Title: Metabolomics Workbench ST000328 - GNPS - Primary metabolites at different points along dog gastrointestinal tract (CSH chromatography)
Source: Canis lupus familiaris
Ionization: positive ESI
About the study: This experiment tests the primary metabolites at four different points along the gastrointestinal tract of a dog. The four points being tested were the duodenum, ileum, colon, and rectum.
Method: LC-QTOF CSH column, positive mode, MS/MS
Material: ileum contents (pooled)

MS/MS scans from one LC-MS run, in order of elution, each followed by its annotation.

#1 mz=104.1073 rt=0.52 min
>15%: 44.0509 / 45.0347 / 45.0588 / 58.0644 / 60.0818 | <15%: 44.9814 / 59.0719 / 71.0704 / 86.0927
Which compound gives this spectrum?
C5H14NO, seen as [M]+. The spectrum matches Choline, C[N+](C)(C)CCO (MSI level 2). Compound class: Organic nitrogen compounds / Organonitrogen compounds.
Peak formulas, by exact mass: 58.0644 = C3H8N+ dimethyliminium

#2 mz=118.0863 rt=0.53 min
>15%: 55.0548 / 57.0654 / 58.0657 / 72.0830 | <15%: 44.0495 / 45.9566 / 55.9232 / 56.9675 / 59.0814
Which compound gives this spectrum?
The ion is C5H12NO2+. Class: Carboxylic acids and derivatives. Estimated probability 1.00.
Peak formulas, by exact mass: 58.0657 = C3H8N+ loss of C2H4O2 | 55.0548 = C4H7+ loss of CH5NO2 | 44.0495 = C2H6N+ loss of C3H6O2

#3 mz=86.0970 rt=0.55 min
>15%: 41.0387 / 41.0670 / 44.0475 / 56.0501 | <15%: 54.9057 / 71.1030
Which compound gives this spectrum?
Ion C5H12N+, likely [M+H]+ of C5H11N; structure open. Estimated probability 0.91.
Ranked candidates for C5H11N [M+H]+: Piperidine, C1CCNCC1: 0.21 | pentan-3-imine, CCC(=N)CC: 0.08 | 2-ethyl-3-methylaziridine, CCC1NC1C: 0.06 | 2-ethyl-2-methylaziridine, CCC1(C)CN1: 0.04 | 1-ethylcyclopropan-1-amine, CCC1(N)CC1: 0.03 | none of these: 0.58
Peak formulas, by exact mass: 56.0501 = C3H6N+ loss of C2H6 | 41.0387 = C3H5+ loss of C2H7N

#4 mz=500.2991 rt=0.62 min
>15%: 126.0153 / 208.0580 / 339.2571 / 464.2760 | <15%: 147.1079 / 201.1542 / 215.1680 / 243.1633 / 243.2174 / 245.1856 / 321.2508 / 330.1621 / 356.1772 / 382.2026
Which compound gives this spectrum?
No annotation.

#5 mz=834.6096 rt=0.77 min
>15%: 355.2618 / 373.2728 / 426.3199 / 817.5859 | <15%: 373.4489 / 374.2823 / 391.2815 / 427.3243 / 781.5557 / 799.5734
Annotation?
The ion is C48H84NO10+. Estimated probability 0.95.
Peak formulas, by exact mass: 426.3199 = C24H44NO5+ | 391.2815 = C24H39O4+ | 373.2728 = C24H37O3+ | 355.2618 = C24H35O2+

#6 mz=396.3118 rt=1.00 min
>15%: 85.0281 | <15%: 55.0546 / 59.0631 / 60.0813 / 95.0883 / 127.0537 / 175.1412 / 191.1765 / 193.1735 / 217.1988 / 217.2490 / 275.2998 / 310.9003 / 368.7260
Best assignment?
The ion is C23H42NO4+. Class: Fatty Acyls. Estimated probability 0.97.
Peak formulas, by exact mass: 127.0537 = C10H7+ | 85.0281 = C4H5O2+ | 60.0813 = C3H10N+

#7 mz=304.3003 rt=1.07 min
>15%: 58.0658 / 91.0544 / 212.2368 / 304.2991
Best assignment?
[M]+ of C21H38N: Benzododecinium, CCCCCCCCCCCC[N+](C)(C)Cc1ccccc1, or an isomer much like it. Class: Benzene and substituted derivatives. Estimated probability 0.97.
Ranked candidates for C21H38N [M]+: Benzododecinium, CCCCCCCCCCCC[N+](C)(C)Cc1ccccc1: 0.97 | none of these: 0.03
Peak formulas, by exact mass: 304.2991 = C21H38N+ (precursor) | 212.2368 = C14H30N+ loss of C7H8 | 91.0544 = C7H7+ | 58.0658 = C3H8N+

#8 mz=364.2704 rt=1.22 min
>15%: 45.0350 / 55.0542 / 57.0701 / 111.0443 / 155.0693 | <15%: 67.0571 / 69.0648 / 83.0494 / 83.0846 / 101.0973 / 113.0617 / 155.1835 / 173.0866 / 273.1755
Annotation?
Ion C18H38NO6+, likely [M+NH4]+ of C18H34O6; structure open. Class: Fatty Acyls. Estimated probability 0.97.
Ranked candidates for C18H34O6 [M+NH4]+: bis(2-butoxyethyl) hexanedioate, CCCCOCCOC(=O)CCCCC(=O)OCCOCCCC: 0.43 | 6-O-[2-(2-butoxyethoxy)ethyl] 1-O-butyl hexanedioate, CCCCOCCOCCOC(=O)CCCCC(=O)OCCCC: 0.08 | 6-(3,3-dibutoxybutan-2-yloxy)-6-oxohexanoic acid, CCCCOC(C)(OCCCC)C(C)OC(=O)CCCCC(=O)O: 0.03 | bis(1-butoxyethyl) hexanedioate, CCCCOC(C)OC(=O)CCCCC(=O)OC(C)OCCCC: 0.03 | none of these: 0.43
Peak formulas, by exact mass: 155.0693 = C8H11O3+ | 111.0443 = C6H7O2+ | 83.0846 = C6H11+ | 83.0494 = C5H7O+ | 57.0701 = C4H9+ | 55.0542 = C4H7+

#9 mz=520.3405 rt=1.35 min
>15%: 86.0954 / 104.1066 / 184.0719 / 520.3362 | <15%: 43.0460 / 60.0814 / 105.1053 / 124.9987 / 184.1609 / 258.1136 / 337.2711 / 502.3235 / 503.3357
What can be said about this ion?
[M+H]+ of LPC 18:2, C26H50NO7P (rule-based lipid annotation). The chain is known only by its carbons and double bonds.
Peak formulas, by exact mass: 520.3362 = C26H51NO7P+ (precursor) | 184.0719 = C5H15NO4P+ | 104.1066 = C5H14NO+ | 86.0954 = C5H12N+ | 60.0814 = C3H10N+

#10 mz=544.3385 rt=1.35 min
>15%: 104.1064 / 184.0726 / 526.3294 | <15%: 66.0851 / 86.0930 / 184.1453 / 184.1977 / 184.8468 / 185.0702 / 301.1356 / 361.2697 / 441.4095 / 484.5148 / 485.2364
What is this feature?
Lipid: LPC 20:4 (C28H50NO7P, [M+H]+). Double-bond position and branching are not determined.
Peak formulas, by exact mass: 526.3294 = C28H49NO6P+ loss of H2O | 184.0726 = C5H15NO4P+ | 104.1064 = C5H14NO+

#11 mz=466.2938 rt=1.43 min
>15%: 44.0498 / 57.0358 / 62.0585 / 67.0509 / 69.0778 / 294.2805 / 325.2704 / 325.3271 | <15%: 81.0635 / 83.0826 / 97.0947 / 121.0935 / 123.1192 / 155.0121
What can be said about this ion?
Lipid: LPE 17:1 (C22H44NO7P, [M+H]+).
Peak formulas, by exact mass: 44.0498 = C2H6N+

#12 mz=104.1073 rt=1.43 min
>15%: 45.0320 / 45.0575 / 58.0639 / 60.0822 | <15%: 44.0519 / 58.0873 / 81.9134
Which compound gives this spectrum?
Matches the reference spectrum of Choline. Formula C5H14NO, ion [M]+, structure C[N+](C)(C)CCO. Regioisomers cannot be ruled out by MS2. Compound class: Organic nitrogen compounds > Organonitrogen compounds.

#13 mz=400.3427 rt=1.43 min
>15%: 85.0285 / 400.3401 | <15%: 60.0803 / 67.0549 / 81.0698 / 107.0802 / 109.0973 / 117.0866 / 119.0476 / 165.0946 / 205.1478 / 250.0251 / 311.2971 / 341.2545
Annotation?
The ion is C23H46NO4+. Class: Fatty Acyls. Estimated probability 0.99.
Peak formulas, by exact mass: 400.3401 = C23H46NO4+ (precursor) | 85.0285 = C4H5O2+ | 81.0698 = C6H9+ | 67.0549 = C5H7+ | 60.0803 = C3H10N+

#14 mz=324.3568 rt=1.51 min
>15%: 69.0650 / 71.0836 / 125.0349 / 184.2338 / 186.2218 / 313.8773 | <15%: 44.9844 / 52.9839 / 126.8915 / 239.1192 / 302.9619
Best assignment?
Not annotated.

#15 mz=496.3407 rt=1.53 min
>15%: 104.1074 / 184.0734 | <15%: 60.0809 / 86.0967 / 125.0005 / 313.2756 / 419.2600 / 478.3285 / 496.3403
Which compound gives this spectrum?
LPC 16:0, C24H50NO7P, [M+H]+; lysophosphatidylcholine by its class-specific fragments.
Peak formulas, by exact mass: 496.3403 = C24H51NO7P+ (precursor) | 478.3285 = C24H49NO6P+ loss of H2O | 184.0734 = C5H15NO4P+ | 104.1074 = C5H14NO+ | 86.0967 = C5H12N+

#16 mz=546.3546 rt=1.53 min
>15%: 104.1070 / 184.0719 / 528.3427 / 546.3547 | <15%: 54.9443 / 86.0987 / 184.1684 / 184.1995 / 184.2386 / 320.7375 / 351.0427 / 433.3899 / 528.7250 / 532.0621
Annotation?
Level 3: LPC 20:3 | C28H52NO7P | [M+H]+. The chain is known only by its carbons and double bonds.
Peak formulas, by exact mass: 546.3547 = C28H53NO7P+ (precursor) | 528.3427 = C28H51NO6P+ loss of H2O | 184.0719 = C5H15NO4P+ | 104.1070 = C5H14NO+

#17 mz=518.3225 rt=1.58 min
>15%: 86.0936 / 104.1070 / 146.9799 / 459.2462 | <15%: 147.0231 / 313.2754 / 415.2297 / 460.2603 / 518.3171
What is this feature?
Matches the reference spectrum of LPC 16:0: C24H50NO7P, ion [M+Na]+. (lysophosphatidylcholine).
Peak formulas, by exact mass: 518.3171 = C24H50NNaO7P+ (precursor) | 459.2462 = C21H41NaO7P+ loss of C3H9N | 313.2754 = C22H35N+• | 104.1070 = C5H14NO+

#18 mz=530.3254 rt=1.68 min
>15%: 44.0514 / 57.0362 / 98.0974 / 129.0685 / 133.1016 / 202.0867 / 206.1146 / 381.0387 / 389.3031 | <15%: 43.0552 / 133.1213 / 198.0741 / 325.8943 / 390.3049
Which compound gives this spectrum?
Level 3: LPE 22:4 | C27H48NO7P | [M+H]+. The chain is known only by its carbons and double bonds.
Peak formulas, by exact mass: 389.3031 = C25H41O3+ | 133.1213 = C7H17O2+ | 133.1016 = C10H13+ | 129.0685 = C10H9+

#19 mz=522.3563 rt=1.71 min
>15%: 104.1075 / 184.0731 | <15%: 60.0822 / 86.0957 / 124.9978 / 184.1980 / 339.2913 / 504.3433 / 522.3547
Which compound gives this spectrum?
Level 3: LPC 18:1 | C26H52NO7P | [M+H]+.
Peak formulas, by exact mass: 522.3547 = C26H53NO7P+ (precursor) | 504.3433 = C26H51NO6P+ loss of H2O | 184.0731 = C5H15NO4P+ | 104.1075 = C5H14NO+ | 86.0957 = C5H12N+

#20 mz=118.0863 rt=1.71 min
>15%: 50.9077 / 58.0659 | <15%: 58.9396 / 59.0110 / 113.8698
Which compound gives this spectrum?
The ion is C5H12NO2+. Estimated probability 0.91.
Peak formulas, by exact mass: 58.0659 = C3H8N+ loss of C2H4O2

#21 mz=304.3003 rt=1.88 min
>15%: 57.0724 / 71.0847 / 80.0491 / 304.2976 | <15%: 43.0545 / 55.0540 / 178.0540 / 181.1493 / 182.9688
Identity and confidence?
[M]+ of C21H38N: Cetylpyridinium, CCCCCCCCCCCCCCCC[n+]1ccccc1, or an isomer much like it. Class: Pyridines and derivatives. Estimated probability 0.96.
Ranked candidates for C21H38N [M]+: Cetylpyridinium, CCCCCCCCCCCCCCCC[n+]1ccccc1: 0.96 | none of these: 0.04
Peak formulas, by exact mass: 304.2976 = C21H38N+ (precursor) | 80.0491 = C5H6N+ | 71.0847 = C5H11+ | 55.0540 = C4H7+ | 43.0545 = C3H7+

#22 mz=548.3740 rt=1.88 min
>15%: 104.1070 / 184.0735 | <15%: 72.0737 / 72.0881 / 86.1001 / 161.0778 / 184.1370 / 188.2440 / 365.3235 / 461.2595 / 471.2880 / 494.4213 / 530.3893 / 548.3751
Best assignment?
lysophosphatidylcholine; LPC 20:2; C28H54NO7P; [M+H]+.
Peak formulas, by exact mass: 548.3751 = C28H55NO7P+ (precursor) | 184.0735 = C5H15NO4P+ | 104.1070 = C5H14NO+

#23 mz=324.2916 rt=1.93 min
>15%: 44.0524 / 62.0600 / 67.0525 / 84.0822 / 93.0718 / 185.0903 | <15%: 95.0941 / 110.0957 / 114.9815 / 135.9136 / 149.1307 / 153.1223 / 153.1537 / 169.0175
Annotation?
N-acylethanolamine; NAE 18:2; C20H37NO2; [M+H]+. Double-bond position and branching are not determined.
Peak formulas, by exact mass: 110.0957 = C7H12N+ | 62.0600 = C2H8NO+

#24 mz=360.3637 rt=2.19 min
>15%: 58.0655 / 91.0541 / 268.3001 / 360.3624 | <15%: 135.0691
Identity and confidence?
[M]+ of C25H46N: Cetalkonium, CCCCCCCCCCCCCCCC[N+](C)(C)Cc1ccccc1, or an isomer much like it. Class: Benzene and substituted derivatives. Estimated probability 0.97.
Ranked candidates for C25H46N [M]+: Cetalkonium, CCCCCCCCCCCCCCCC[N+](C)(C)Cc1ccccc1: 0.97 | none of these: 0.03
Peak formulas, by exact mass: 360.3624 = C25H46N+ (precursor) | 91.0541 = C7H7+ | 58.0655 = C3H8N+

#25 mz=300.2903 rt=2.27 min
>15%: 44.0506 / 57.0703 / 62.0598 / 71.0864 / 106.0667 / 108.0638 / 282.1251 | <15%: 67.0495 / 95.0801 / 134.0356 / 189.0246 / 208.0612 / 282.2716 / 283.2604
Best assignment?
NAE 16:0, C18H37NO2, [M+H]+; N-acylethanolamine by its class-specific fragments. The spectrum gives chain length, not branching or attachment site.
Peak formulas, by exact mass: 62.0598 = C2H8NO+ | 57.0703 = C4H9+

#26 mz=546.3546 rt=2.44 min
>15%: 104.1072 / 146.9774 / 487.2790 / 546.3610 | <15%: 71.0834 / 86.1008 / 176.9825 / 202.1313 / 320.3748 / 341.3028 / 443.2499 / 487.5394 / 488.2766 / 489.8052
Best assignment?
[M+Na]+ of LPC 18:0, C26H54NO7P; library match, given at the level the spectrum supports. Belongs to lysophosphatidylcholine.
Peak formulas, by exact mass: 487.2790 = C23H45NaO7P+ loss of C3H9N | 443.2499 = C21H41NaO6P+ | 341.3028 = C21H41O3+ | 104.1072 = C5H14NO+

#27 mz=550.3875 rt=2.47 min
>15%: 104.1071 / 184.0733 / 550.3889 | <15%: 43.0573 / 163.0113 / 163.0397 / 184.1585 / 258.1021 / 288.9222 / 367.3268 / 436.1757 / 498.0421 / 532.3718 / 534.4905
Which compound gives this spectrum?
[M+H]+ of LPC 20:1, C28H56NO7P (rule-based lipid annotation). The chain is known only by its carbons and double bonds.
Peak formulas, by exact mass: 550.3889 = C28H57NO7P+ (precursor) | 532.3718 = C28H55NO6P+ loss of H2O | 184.0733 = C5H15NO4P+ | 104.1071 = C5H14NO+

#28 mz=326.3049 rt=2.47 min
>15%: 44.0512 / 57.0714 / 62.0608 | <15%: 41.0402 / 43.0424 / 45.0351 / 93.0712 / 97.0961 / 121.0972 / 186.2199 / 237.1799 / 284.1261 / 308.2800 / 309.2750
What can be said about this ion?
[M+H]+ of NAE 18:1, C20H39NO2 (rule-based lipid annotation).
Peak formulas, by exact mass: 62.0608 = C2H8NO+

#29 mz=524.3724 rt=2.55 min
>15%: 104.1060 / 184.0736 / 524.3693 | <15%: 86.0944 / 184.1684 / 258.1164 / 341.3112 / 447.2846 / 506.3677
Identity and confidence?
Level 3: LPC 18:0 | C26H54NO7P | [M+H]+. Branching and the place of the chain on the backbone are not determined.
Peak formulas, by exact mass: 524.3693 = C26H55NO7P+ (precursor) | 184.0736 = C5H15NO4P+ | 104.1060 = C5H14NO+

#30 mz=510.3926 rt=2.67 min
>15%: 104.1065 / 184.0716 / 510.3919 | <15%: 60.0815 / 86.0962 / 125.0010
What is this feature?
[M+H]+ of LPC O-18:0, C26H56NO6P; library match, given at the level the spectrum supports. Compound class: ether lysophosphatidylcholine.
Peak formulas, by exact mass: 510.3919 = C26H57NO6P+ (precursor) | 104.1065 = C5H14NO+ | 86.0962 = C5H12N+ | 60.0815 = C3H10N+

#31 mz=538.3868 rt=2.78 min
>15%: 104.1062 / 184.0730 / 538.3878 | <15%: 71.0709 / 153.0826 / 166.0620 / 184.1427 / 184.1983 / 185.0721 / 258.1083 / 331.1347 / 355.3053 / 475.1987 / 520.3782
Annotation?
Level 3: LPC 19:0 | C27H56NO7P | [M+H]+.
Peak formulas, by exact mass: 538.3878 = C27H57NO7P+ (precursor) | 258.1083 = C8H21NO6P+ | 184.0730 = C5H15NO4P+ | 104.1062 = C5H14NO+

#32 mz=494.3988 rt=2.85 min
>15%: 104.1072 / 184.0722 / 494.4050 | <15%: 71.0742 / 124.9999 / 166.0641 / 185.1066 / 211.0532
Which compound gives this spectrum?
The ion is C26H57NO5P+. Estimated probability 0.98.
Peak formulas, by exact mass: 184.0722 = C5H15NO4P+ | 124.9999 = C2H6O4P+ | 104.1072 = C5H14NO+

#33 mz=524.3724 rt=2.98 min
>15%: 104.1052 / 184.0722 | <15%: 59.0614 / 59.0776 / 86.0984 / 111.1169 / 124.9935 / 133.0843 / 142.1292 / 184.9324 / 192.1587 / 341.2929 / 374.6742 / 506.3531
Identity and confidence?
Lipid: LPC 18:0 (C26H54NO7P, [M+H]+). Branching and the place of the chain on the backbone are not determined.
Peak formulas, by exact mass: 192.1587 = C9H22NO3+ | 184.0722 = C5H15NO4P+ | 111.1169 = C8H15+
